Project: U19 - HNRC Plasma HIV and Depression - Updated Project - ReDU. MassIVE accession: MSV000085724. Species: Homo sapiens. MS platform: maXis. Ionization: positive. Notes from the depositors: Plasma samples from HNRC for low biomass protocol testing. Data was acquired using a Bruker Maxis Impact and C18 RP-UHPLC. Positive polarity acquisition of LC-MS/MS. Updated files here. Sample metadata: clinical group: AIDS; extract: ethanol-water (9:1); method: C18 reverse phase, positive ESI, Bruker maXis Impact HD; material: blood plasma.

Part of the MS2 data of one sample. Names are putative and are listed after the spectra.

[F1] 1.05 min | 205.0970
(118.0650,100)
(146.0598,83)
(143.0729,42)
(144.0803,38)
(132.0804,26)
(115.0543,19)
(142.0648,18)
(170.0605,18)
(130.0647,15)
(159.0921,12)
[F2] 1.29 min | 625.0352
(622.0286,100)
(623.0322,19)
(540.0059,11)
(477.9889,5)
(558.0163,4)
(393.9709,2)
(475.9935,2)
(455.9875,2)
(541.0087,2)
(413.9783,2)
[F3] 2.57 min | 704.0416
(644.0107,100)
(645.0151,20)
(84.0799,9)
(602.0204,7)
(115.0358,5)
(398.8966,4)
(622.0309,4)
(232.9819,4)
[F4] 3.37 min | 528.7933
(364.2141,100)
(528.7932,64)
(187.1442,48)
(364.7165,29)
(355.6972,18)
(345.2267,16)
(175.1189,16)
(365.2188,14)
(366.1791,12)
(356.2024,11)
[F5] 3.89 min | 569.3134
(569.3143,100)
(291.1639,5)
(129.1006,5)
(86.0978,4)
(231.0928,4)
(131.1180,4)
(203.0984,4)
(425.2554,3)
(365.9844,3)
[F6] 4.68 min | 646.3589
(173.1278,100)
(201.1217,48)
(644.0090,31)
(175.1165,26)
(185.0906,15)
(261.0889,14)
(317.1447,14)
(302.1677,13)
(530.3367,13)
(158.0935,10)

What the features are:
F1 (205.0970): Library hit: Tryptophan; C11H12N2O2; [M+H]+; NC(Cc1c[nH]c2ccccc12)C(=O)O.
Fragment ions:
  170.0605 C11H8NO+
  159.0921 C10H11N2+ tryptophan immonium
  146.0598 C9H8NO+
  144.0803 C10H10N+
  143.0729 C10H9N+•
  142.0648 C10H8N+
  132.0804 C9H10N+ from *Cc1c[nH]c2ccccc12
  130.0647 C9H8N+ indolylmethyl (quinolinium)
  118.0650 C8H8N+ from *c1c[nH]c2ccccc12
  115.0543 C9H7+
F2 (625.0352): Unknown.
F3 (704.0416): Level 4: C19H21ClF3N3O20 | [M+H]+.
Fragment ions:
  644.0107 C18H18ClF3NO19+
  84.0799 C5H10N+
F4 (528.7933): Unknown.
F5 (569.3134): Unassigned.
F6 (646.3589): Unassigned.
